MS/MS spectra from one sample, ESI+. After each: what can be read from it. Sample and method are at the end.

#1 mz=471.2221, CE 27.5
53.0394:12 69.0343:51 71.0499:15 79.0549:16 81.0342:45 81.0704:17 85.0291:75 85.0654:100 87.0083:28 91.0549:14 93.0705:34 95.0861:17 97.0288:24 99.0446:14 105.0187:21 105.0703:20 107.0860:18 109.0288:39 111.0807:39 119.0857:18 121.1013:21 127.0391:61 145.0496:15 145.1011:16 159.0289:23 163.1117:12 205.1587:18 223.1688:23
The ion is C23H35O10+.
Peak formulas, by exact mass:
53.0394 C4H5+
69.0343 C4H5O+
71.0499 C4H7O+
79.0549 C6H7+
81.0342 C5H5O+
81.0704 C6H9+
85.0291 C4H5O2+
85.0654 C5H9O+
87.0083 C3H3O3+
91.0549 C7H7+
93.0705 C7H9+
95.0861 C7H11+
97.0288 C5H5O2+
99.0446 C5H7O2+
105.0187 C3H5O4+
105.0703 C8H9+
107.0860 C8H11+
109.0288 C6H5O2+
111.0807 C7H11O+
119.0857 C9H11+
121.1013 C9H13+
127.0391 C6H7O3+
145.0496 C6H9O4+
145.1011 C11H13+
159.0289 C6H7O5+
163.1117 C11H15O+
205.1587 C14H21O+
223.1688 C14H23O2+

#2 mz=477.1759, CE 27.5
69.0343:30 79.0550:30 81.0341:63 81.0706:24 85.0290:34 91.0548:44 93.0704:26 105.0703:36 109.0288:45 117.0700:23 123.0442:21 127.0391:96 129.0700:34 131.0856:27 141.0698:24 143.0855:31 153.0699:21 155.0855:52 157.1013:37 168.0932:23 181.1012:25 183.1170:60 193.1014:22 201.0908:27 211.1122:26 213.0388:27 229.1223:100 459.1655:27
The ion is C24H29O10+.
Peak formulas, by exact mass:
69.0343 C4H5O+
79.0550 C6H7+
81.0341 C5H5O+
81.0706 C6H9+
85.0290 C4H5O2+
91.0548 C7H7+
93.0704 C7H9+
105.0703 C8H9+
109.0288 C6H5O2+
117.0700 C9H9+
123.0442 C7H7O2+
127.0391 C6H7O3+
129.0700 C10H9+
131.0856 C10H11+
141.0698 C11H9+
143.0855 C11H11+
153.0699 C12H9+
155.0855 C12H11+
157.1013 C12H13+
168.0932 C13H12+•
181.1012 C14H13+
183.1170 C14H15+
193.1014 C15H13+
201.0908 C13H13O2+
211.1122 C15H15O+
229.1223 C15H17O2+
459.1655 C24H27O9+

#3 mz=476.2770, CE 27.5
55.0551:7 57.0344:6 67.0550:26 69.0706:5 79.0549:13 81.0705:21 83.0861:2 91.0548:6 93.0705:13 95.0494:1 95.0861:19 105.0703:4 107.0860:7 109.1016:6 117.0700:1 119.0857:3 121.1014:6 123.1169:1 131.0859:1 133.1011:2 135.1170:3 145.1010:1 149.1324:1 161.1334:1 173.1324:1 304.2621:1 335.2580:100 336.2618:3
lysophosphatidylethanolamine; LPE 18:3; C23H42NO7P; [M+H]+.
Peak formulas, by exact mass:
55.0551 C4H7+
57.0344 C3H5O+
67.0550 C5H7+
69.0706 C5H9+
79.0549 C6H7+
81.0705 C6H9+
91.0548 C7H7+
93.0705 C7H9+
95.0861 C7H11+
107.0860 C8H11+
109.1016 C8H13+
121.1014 C9H13+
335.2580 C21H35O3+

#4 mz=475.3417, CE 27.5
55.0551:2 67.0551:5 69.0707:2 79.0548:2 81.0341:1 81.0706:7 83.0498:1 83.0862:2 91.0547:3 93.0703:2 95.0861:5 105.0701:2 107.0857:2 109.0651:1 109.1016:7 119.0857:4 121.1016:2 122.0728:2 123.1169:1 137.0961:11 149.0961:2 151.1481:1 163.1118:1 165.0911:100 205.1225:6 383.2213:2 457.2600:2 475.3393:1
The ion is C29H47O5+. Likely class: Prenol lipids.
Peak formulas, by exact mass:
67.0551 C5H7+
81.0706 C6H9+
95.0861 C7H11+
109.1016 C8H13+
119.0857 C9H11+
137.0961 C9H13O+
165.0911 C10H13O2+
205.1225 C13H17O2+
475.3393 C29H47O5+ precursor

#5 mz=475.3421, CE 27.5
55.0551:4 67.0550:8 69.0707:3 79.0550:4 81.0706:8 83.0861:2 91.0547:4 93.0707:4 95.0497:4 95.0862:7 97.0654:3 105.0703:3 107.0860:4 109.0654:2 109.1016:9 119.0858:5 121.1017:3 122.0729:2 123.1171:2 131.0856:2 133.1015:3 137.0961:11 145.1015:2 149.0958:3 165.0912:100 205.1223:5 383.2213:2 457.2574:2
The ion is C29H47O5+.
Peak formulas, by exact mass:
67.0550 C5H7+
81.0706 C6H9+
91.0547 C7H7+
95.0862 C7H11+
109.1016 C8H13+
119.0858 C9H11+
137.0961 C9H13O+
165.0912 C10H13O2+
205.1223 C13H17O2+

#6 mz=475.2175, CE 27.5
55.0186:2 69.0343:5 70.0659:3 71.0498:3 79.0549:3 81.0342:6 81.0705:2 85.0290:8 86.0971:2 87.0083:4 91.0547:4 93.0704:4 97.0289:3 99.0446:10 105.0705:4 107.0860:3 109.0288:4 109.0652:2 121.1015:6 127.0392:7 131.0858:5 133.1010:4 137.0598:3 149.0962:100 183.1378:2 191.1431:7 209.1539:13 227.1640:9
The ion is C22H35O11+.
Peak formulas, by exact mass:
69.0343 C4H5O+
81.0342 C5H5O+
85.0290 C4H5O2+
91.0547 C7H7+
93.0704 C7H9+
99.0446 C5H7O2+
121.1015 C9H13+
127.0392 C6H7O3+
131.0858 C10H11+
149.0962 C10H13O+
191.1431 C13H19O+
209.1539 C13H21O2+
227.1640 C13H23O3+

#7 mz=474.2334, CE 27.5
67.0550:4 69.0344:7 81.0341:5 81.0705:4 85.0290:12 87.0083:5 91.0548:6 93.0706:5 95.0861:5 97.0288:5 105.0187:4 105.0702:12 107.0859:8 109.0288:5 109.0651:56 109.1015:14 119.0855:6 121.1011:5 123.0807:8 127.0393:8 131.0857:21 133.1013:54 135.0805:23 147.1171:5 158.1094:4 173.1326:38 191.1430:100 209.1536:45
Likely formula C22H32O10 ([M+NH4]+, ion C22H36NO10+).
Peak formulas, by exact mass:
69.0344 C4H5O+
81.0341 C5H5O+
81.0705 C6H9+
85.0290 C4H5O2+
87.0083 C3H3O3+
91.0548 C7H7+
93.0706 C7H9+
95.0861 C7H11+
97.0288 C5H5O2+
105.0187 C3H5O4+
105.0702 C8H9+
107.0859 C8H11+
109.0288 C6H5O2+
109.0651 C7H9O+
109.1015 C8H13+
119.0855 C9H11+
121.1011 C9H13+
123.0807 C8H11O+
127.0393 C6H7O3+
131.0857 C10H11+
133.1013 C10H13+
135.0805 C9H11O+
147.1171 C11H15+
173.1326 C13H17+
191.1430 C13H19O+
209.1536 C13H21O2+

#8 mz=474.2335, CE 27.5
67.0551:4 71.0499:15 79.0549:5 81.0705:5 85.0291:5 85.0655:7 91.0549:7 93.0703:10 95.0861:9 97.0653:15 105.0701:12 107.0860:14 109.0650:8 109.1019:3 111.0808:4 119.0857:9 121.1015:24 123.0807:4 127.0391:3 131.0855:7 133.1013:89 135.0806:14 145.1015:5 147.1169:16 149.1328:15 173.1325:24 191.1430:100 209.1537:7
Likely formula C22H32O10 ([M+NH4]+, ion C22H36NO10+).
Peak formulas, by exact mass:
67.0551 C5H7+
71.0499 C4H7O+
79.0549 C6H7+
81.0705 C6H9+
85.0291 C4H5O2+
85.0655 C5H9O+
91.0549 C7H7+
93.0703 C7H9+
95.0861 C7H11+
97.0653 C6H9O+
105.0701 C8H9+
107.0860 C8H11+
109.0650 C7H9O+
111.0808 C7H11O+
119.0857 C9H11+
121.1015 C9H13+
123.0807 C8H11O+
131.0855 C10H11+
133.1013 C10H13+
135.0806 C9H11O+
145.1015 C11H13+
147.1169 C11H15+
149.1328 C11H17+
173.1325 C13H17+
191.1430 C13H19O+
209.1537 C13H21O2+

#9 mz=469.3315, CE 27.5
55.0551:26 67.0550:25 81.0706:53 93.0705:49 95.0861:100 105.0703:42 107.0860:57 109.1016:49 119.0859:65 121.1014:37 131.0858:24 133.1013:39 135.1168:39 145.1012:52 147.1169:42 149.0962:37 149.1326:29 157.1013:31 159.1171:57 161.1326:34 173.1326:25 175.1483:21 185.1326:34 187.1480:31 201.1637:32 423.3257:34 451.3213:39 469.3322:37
Likely formula C30H44O4 ([M+H]+, ion C30H45O4+).
Candidates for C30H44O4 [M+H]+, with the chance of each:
CC1(C(=O)O)CCC2(C)CCC3(C)C(=C2C1)CC(=O)C1C2(C)CCC(=O)C(C)(C)C2CCC13C (8%)
CC1(C)CCC23CCC4(C)C(CCC5C6(C)CC(=O)C(=O)C(C)(C)C6CCC54C)C2C1OC3=O (3%)
none of these (89%)
Peak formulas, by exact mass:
55.0551 C4H7+
67.0550 C5H7+
81.0706 C6H9+
93.0705 C7H9+
95.0861 C7H11+
105.0703 C8H9+
107.0860 C8H11+
109.1016 C8H13+
119.0859 C9H11+
121.1014 C9H13+
131.0858 C10H11+
133.1013 C10H13+
135.1168 C10H15+
145.1012 C11H13+
147.1169 C11H15+
149.0962 C10H13O+
149.1326 C11H17+
157.1013 C12H13+
159.1171 C12H15+
161.1326 C12H17+
173.1326 C13H17+
175.1483 C13H19+
185.1326 C14H17+
187.1480 C14H19+
201.1637 C15H21+
423.3257 C29H43O2+
451.3213 C30H43O3+
469.3322 C30H45O4+ precursor

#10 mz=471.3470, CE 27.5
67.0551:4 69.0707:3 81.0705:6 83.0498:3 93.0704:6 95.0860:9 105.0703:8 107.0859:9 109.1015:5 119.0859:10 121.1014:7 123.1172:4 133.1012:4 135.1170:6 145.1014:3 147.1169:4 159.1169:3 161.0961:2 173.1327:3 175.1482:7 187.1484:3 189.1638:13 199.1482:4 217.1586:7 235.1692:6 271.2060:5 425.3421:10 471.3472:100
[M+H]+, C30H46O4, CC1(C(=O)O)CCC2(C)CCC3(C)C(=CC(=O)C4C5(C)CCC(O)C(C)(C)C5CCC43C)C2C1, enoxolone [level 2] Alternative with the same formula: CC1(C(=O)O)CCC2(C)CCC3(C)C(=C2C1)CC(=O)C1C2(C)CCC(O)C(C)(C)C2CCC13C.
Peak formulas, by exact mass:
67.0551 C5H7+
69.0707 C5H9+
81.0705 C6H9+
83.0498 C5H7O+
93.0704 C7H9+
95.0860 C7H11+
105.0703 C8H9+
107.0859 C8H11+
109.1015 C8H13+
119.0859 C9H11+
121.1014 C9H13+
123.1172 C9H15+
133.1012 C10H13+
135.1170 C10H15+
145.1014 C11H13+
147.1169 C11H15+
159.1169 C12H15+
161.0961 C11H13O+
173.1327 C13H17+
175.1482 C13H19+
187.1484 C14H19+
189.1638 C14H21+
199.1482 C15H19+
217.1586 C15H21O+
235.1692 C15H23O2+
271.2060 C19H27O+
471.3472 C30H47O4+ precursor

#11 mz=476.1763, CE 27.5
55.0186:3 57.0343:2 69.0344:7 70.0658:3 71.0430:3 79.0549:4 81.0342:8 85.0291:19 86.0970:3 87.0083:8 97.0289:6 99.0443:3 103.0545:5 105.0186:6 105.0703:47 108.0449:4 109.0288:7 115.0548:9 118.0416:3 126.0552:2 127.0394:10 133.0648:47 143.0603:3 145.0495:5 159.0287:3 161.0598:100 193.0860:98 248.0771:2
Likely formula C20H26O12 ([M+NH4]+, ion C20H30NO12+).
Candidates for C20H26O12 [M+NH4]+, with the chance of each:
COc1cc(C=CCO)cc(OC)c1OC1OC(COC(=O)CC(=O)O)C(O)C(O)C1O (in silico) (20%)
none of these (80%)
Peak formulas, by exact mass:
69.0344 C4H5O+
79.0549 C6H7+
81.0342 C5H5O+
85.0291 C4H5O2+
87.0083 C3H3O3+
97.0289 C5H5O2+
103.0545 C8H7+
105.0186 C3H5O4+
105.0703 C8H9+
109.0288 C6H5O2+
115.0548 C9H7+
127.0394 C6H7O3+
133.0648 C9H9O+
145.0495 C6H9O4+
161.0598 C10H9O2+
193.0860 C11H13O3+

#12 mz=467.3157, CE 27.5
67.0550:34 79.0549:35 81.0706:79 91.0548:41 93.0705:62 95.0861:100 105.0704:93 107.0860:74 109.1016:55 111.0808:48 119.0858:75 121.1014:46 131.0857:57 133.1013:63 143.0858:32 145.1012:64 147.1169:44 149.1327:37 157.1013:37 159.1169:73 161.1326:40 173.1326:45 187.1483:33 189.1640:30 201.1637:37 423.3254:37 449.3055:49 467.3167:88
The ion is C30H43O4+.
Peak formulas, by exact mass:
67.0550 C5H7+
79.0549 C6H7+
81.0706 C6H9+
91.0548 C7H7+
93.0705 C7H9+
95.0861 C7H11+
105.0704 C8H9+
107.0860 C8H11+
109.1016 C8H13+
111.0808 C7H11O+
119.0858 C9H11+
121.1014 C9H13+
131.0857 C10H11+
133.1013 C10H13+
143.0858 C11H11+
145.1012 C11H13+
147.1169 C11H15+
149.1327 C11H17+
157.1013 C12H13+
159.1169 C12H15+
161.1326 C12H17+
173.1326 C13H17+
187.1483 C14H19+
189.1640 C14H21+
201.1637 C15H21+
449.3055 C30H41O3+
467.3167 C30H43O4+ precursor

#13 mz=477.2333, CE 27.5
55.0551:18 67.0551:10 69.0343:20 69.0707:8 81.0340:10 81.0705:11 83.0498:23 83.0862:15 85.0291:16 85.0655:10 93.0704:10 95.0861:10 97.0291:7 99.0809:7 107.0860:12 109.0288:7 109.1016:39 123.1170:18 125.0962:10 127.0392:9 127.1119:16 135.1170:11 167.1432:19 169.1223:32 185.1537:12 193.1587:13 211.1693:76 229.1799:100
The ion is C22H37O11+.
Peak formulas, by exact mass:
55.0551 C4H7+
67.0551 C5H7+
69.0343 C4H5O+
69.0707 C5H9+
81.0340 C5H5O+
81.0705 C6H9+
83.0498 C5H7O+
83.0862 C6H11+
85.0291 C4H5O2+
85.0655 C5H9O+
93.0704 C7H9+
95.0861 C7H11+
97.0291 C5H5O2+
99.0809 C6H11O+
107.0860 C8H11+
109.0288 C6H5O2+
109.1016 C8H13+
123.1170 C9H15+
125.0962 C8H13O+
127.0392 C6H7O3+
127.1119 C8H15O+
135.1170 C10H15+
167.1432 C11H19O+
169.1223 C10H17O2+
185.1537 C11H21O2+
193.1587 C13H21O+
211.1693 C13H23O2+
229.1799 C13H25O3+

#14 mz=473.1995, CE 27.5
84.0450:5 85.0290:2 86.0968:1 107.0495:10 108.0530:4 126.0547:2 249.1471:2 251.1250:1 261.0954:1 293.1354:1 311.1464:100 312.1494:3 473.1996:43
Likely formula C20H34O11 ([M+Na]+, ion C20H34NaO11+).
Peak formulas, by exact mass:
107.0495 C7H7O+
311.1464 C14H24NaO6+
473.1996 C20H34NaO11+ precursor

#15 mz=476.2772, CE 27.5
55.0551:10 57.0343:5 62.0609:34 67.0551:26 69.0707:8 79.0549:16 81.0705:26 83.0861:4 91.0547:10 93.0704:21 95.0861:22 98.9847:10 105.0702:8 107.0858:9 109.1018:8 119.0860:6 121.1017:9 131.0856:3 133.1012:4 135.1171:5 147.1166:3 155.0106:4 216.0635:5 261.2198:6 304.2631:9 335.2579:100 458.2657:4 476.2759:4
Lipid: LPE 18:3 (C23H42NO7P, [M+H]+).
Peak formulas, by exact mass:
55.0551 C4H7+
57.0343 C3H5O+
62.0609 C2H8NO+
67.0551 C5H7+
69.0707 C5H9+
79.0549 C6H7+
81.0705 C6H9+
91.0547 C7H7+
93.0704 C7H9+
95.0861 C7H11+
98.9847 H4O4P+
105.0702 C8H9+
107.0858 C8H11+
109.1018 C8H13+
119.0860 C9H11+
121.1017 C9H13+
135.1171 C10H15+
216.0635 C5H15NO6P+
335.2579 C21H35O3+
476.2759 C23H43NO7P+ precursor

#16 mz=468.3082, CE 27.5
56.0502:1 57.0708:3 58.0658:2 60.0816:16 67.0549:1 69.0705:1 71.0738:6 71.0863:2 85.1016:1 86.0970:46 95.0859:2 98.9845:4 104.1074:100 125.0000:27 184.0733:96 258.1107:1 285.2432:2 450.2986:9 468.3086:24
Fragments are those of a lysophosphatidylcholine. Mass fits LPC 14:0, C22H46NO7P, as [M+H]+.
Peak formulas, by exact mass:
60.0816 C3H10N+
86.0970 C5H12N+
104.1074 C5H14NO+
125.0000 C2H6O4P+
184.0733 C5H15NO4P+
450.2986 C22H45NO6P+
468.3086 C22H47NO7P+ precursor

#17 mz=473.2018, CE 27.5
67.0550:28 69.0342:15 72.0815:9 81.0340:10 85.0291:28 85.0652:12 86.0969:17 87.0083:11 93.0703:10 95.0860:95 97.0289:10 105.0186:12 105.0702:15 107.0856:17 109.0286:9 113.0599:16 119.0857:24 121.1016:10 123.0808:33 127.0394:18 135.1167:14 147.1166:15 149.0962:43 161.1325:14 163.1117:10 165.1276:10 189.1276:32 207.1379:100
Best formula C22H32O11 as [M+H]+; not identified further.
Peak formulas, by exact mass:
67.0550 C5H7+
69.0342 C4H5O+
81.0340 C5H5O+
85.0291 C4H5O2+
85.0652 C5H9O+
87.0083 C3H3O3+
93.0703 C7H9+
95.0860 C7H11+
97.0289 C5H5O2+
105.0186 C3H5O4+
105.0702 C8H9+
107.0856 C8H11+
109.0286 C6H5O2+
113.0599 C6H9O2+
119.0857 C9H11+
121.1016 C9H13+
123.0808 C8H11O+
127.0394 C6H7O3+
135.1167 C10H15+
147.1166 C11H15+
149.0962 C10H13O+
161.1325 C12H17+
163.1117 C11H15O+
165.1276 C11H17O+
189.1276 C13H17O+
207.1379 C13H19O2+

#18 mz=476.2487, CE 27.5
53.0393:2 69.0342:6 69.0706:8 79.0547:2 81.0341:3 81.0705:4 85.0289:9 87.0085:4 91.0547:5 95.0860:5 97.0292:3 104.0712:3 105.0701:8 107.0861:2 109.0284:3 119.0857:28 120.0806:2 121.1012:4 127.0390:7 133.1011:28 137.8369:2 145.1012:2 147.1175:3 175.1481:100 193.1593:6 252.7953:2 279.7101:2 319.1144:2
Likely formula C22H34O10 ([M+NH4]+, ion C22H38NO10+). Likely class: Prenol lipids.
Peak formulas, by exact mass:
69.0342 C4H5O+
69.0706 C5H9+
81.0705 C6H9+
85.0289 C4H5O2+
91.0547 C7H7+
95.0860 C7H11+
105.0701 C8H9+
119.0857 C9H11+
121.1012 C9H13+
127.0390 C6H7O3+
133.1011 C10H13+
175.1481 C13H19+
193.1593 C13H21O+

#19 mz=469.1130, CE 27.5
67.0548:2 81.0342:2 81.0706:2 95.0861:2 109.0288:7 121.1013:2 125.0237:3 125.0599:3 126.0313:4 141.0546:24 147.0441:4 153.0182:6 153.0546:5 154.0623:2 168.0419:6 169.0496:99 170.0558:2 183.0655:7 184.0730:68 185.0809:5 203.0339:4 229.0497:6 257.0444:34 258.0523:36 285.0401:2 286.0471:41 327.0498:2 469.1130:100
Level 4: C24H21O10+.
Peak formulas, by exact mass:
109.0288 C6H5O2+
141.0546 C7H9O3+
147.0441 C9H7O2+
153.0182 C7H5O4+
153.0546 C8H9O3+
169.0496 C8H9O4+
183.0655 C9H11O4+
184.0730 C9H12O4+•
185.0809 C9H13O4+
203.0339 C11H7O4+
229.0497 C13H9O4+
257.0444 C14H9O5+
258.0523 C14H10O5+•
286.0471 C15H10O6+•
469.1130 C24H21O10+ precursor

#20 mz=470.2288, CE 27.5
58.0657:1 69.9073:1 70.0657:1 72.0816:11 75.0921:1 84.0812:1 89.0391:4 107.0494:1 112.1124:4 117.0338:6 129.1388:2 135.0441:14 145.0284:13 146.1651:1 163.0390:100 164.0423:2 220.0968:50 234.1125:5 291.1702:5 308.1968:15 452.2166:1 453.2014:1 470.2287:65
C25H31N3O6, [M+H]+: Di-caffeoyl-spermidine or an isomer (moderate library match). O=C(C=Cc1ccc(O)c(O)c1)NCCCCNCCCNC(=O)C=Cc1ccc(O)c(O)c1. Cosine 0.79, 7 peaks.
Peak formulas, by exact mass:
129.1388 C7H17N2+
146.1651 C7H20N3+
163.0390 C9H7O3+
220.0968 C12H14NO3+
234.1125 C13H16NO3+
291.1702 C16H23N2O3+
308.1968 C16H26N3O3+
470.2287 C25H32N3O6+ precursor

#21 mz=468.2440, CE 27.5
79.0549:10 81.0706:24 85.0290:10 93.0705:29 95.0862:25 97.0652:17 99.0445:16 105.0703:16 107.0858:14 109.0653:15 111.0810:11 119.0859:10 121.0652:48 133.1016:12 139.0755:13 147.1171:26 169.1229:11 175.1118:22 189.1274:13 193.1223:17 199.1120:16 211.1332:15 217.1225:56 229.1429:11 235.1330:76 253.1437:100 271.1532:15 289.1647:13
Likely formula C20H34O11 ([M+NH4]+, ion C20H38NO11+).
Peak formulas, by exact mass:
79.0549 C6H7+
81.0706 C6H9+
85.0290 C4H5O2+
93.0705 C7H9+
95.0862 C7H11+
97.0652 C6H9O+
99.0445 C5H7O2+
105.0703 C8H9+
107.0858 C8H11+
109.0653 C7H9O+
111.0810 C7H11O+
119.0859 C9H11+
121.0652 C8H9O+
133.1016 C10H13+
139.0755 C8H11O2+
147.1171 C11H15+
169.1229 C10H17O2+
175.1118 C12H15O+
189.1274 C13H17O+
193.1223 C12H17O2+
199.1120 C14H15O+
211.1332 C12H19O3+
217.1225 C14H17O2+
235.1330 C14H19O3+
253.1437 C14H21O4+
289.1647 C14H25O6+

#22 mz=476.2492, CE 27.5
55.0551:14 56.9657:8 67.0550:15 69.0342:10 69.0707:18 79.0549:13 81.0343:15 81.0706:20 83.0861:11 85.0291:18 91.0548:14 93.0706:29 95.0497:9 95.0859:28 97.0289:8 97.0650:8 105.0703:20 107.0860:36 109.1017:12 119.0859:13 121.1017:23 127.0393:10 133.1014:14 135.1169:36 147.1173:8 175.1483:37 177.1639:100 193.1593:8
Likely formula C22H34O10 ([M+NH4]+, ion C22H38NO10+).
Peak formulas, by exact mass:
55.0551 C4H7+
67.0550 C5H7+
69.0342 C4H5O+
69.0707 C5H9+
79.0549 C6H7+
81.0343 C5H5O+
81.0706 C6H9+
83.0861 C6H11+
85.0291 C4H5O2+
91.0548 C7H7+
93.0706 C7H9+
95.0497 C6H7O+
95.0859 C7H11+
97.0289 C5H5O2+
97.0650 C6H9O+
105.0703 C8H9+
107.0860 C8H11+
109.1017 C8H13+
119.0859 C9H11+
121.1017 C9H13+
127.0393 C6H7O3+
133.1014 C10H13+
135.1169 C10H15+
147.1173 C11H15+
175.1483 C13H19+
177.1639 C13H21+
193.1593 C13H21O+

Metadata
Source given for the study: Taraxacum mongolicum
MS platform: Q Exactive
Data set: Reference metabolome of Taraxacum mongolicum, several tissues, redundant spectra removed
